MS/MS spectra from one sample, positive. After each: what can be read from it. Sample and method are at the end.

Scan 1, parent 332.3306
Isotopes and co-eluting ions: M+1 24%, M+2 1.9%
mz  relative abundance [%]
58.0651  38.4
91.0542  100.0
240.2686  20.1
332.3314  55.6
Ion formula C23H42N+; adduct and structure open. Likely class: Benzene and substituted derivatives. Estimated probability 1.00. Eluted at 16.8 min. CE 50.
Peak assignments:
m/z 58.0651 C3H8N+
m/z 91.0542 C7H7+
m/z 240.2686 C16H34N+
m/z 332.3314 C23H42N+ (precursor)

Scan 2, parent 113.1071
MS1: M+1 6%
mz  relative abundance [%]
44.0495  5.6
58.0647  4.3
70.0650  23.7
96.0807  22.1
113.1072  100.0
Likely formula C6H12N2 ([M+H]+, ion C6H13N2+). Estimated probability 0.95. Eluted at 16.8 min. CE 50.
Peak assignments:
m/z 44.0495 C2H6N+
m/z 58.0647 C3H8N+
m/z 70.0650 C4H8N+
m/z 96.0807 C6H10N+
m/z 113.1072 C6H13N2+ (precursor)

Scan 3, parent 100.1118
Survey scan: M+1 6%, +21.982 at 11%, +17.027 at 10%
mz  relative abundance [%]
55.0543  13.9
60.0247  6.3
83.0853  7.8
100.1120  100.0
Ion formula C6H14N+; adduct and structure open. Estimated probability 1.00. Eluted at 16.8 min. CE 50.
Peak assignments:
m/z 55.0543 C4H7+
m/z 83.0853 C6H11+
m/z 100.1120 C6H14N+ (precursor)

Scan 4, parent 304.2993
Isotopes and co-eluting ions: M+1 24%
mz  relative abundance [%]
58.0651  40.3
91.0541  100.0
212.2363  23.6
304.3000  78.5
[M]+ of C21H38N: Benzododecinium, CCCCCCCCCCCC[N+](C)(C)Cc1ccccc1, or an isomer much like it. Estimated probability 0.97. Eluted at 16.7 min. CE 50.
Ranked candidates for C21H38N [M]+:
0.97 Benzododecinium, CCCCCCCCCCCC[N+](C)(C)Cc1ccccc1
0.03 not listed
Peak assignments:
m/z 58.0651 C3H8N+
m/z 91.0541 C7H7+
m/z 212.2363 C14H30N+
m/z 304.3000 C21H38N+ (precursor)

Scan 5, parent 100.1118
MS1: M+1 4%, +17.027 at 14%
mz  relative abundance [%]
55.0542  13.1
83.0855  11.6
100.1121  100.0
Ion formula C6H14N+; adduct and structure open. Estimated probability 1.00. Eluted at 16.7 min. CE 50.
Peak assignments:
m/z 55.0542 C4H7+
m/z 83.0855 C6H11+
m/z 100.1121 C6H14N+ (precursor)

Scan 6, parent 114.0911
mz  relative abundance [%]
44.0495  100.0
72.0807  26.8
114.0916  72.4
Ion formula C6H12NO+; adduct and structure open. Estimated probability 0.96. Eluted at 16.8 min. CE 50.
Peak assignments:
m/z 44.0495 C2H6N+
m/z 72.0807 C4H10N+
m/z 114.0916 C6H12NO+ (precursor)

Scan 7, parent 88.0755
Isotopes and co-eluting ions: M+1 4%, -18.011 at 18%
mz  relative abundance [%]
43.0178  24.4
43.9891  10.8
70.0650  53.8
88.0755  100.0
Likely formula C4H9NO ([M+H]+, ion C4H10NO+). Estimated probability 0.91. Eluted at 16.7 min. CE 50.
Ranked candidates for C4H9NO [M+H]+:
0.18 3-aminobutan-2-one, CC(=O)C(C)N
0.82 not listed
Peak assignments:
m/z 43.0178 C2H3O+
m/z 70.0650 C4H8N+
m/z 88.0755 C4H10NO+ (precursor)

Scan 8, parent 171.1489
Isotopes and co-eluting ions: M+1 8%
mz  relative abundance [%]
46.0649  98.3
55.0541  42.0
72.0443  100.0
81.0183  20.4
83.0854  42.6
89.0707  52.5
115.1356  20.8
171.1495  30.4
Best structure, with high confidence: 3-Cyclohexyl-1,1-dimethylurea, CN(C)C(=O)NC1CCCCC1 (C9H18N2O, [M+H]+). Estimated probability 0.92. Eluted at 16.8 min. CE 50.
Ranked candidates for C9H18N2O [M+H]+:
0.92 3-Cyclohexyl-1,1-dimethylurea, CN(C)C(=O)NC1CCCCC1
0.08 not listed
Peak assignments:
m/z 46.0649 C2H8N+
m/z 55.0541 C4H7+
m/z 72.0443 C3H6NO+
m/z 83.0854 C6H11+ (piece *C1CCCCC1)
m/z 89.0707 C3H9N2O+
m/z 171.1495 C9H19N2O+ (precursor)

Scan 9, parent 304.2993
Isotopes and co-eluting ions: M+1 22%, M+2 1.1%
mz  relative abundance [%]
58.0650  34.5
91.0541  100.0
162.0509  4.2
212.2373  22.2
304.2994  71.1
Ion formula C21H38N+; adduct and structure open. Likely class: Benzene and substituted derivatives. Estimated probability 1.00. Eluted at 16.8 min. CE 50.
Peak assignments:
m/z 58.0650 C3H8N+
m/z 91.0541 C7H7+
m/z 212.2373 C14H30N+
m/z 304.2994 C21H38N+ (precursor)

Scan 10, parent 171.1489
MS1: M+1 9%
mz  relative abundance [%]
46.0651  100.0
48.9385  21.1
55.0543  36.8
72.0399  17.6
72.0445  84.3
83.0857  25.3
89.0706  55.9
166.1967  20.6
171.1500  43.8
Likely formula C9H18N2O ([M+H]+, ion C9H19N2O+). Likely class: Organic carbonic acids and derivatives. Estimated probability 0.91. Eluted at 16.7 min. CE 50.
Ranked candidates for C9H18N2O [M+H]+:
0.28 3-Cyclohexyl-1,1-dimethylurea, CN(C)C(=O)NC1CCCCC1
0.72 not listed
Peak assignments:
m/z 46.0651 C2H8N+
m/z 55.0543 C4H7+
m/z 72.0445 C3H6NO+
m/z 83.0857 C6H11+
m/z 89.0706 C3H9N2O+
m/z 171.1500 C9H19N2O+ (precursor)

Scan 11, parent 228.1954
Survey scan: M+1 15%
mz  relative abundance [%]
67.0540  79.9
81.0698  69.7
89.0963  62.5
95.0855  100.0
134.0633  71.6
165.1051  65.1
Ion formula C13H26NO2+; adduct and structure open. Estimated probability 1.00. Eluted at 16.8 min. CE 50.
Peak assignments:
m/z 67.0540 C5H7+
m/z 81.0698 C6H9+
m/z 89.0963 C5H13O+
m/z 95.0855 C7H11+

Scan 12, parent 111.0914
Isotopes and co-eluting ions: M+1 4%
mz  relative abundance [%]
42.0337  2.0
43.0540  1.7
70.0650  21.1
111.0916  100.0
Ion formula C6H11N2+; adduct and structure open. Estimated probability 0.99. Eluted at 16.8 min. CE 50.
Peak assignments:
m/z 42.0337 C2H4N+
m/z 43.0540 C3H7+
m/z 70.0650 C4H8N+
m/z 111.0916 C6H11N2+ (precursor)

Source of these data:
Acquired on: Thermo Orbitrap Exploris 240
Sample: run type: blank
Project: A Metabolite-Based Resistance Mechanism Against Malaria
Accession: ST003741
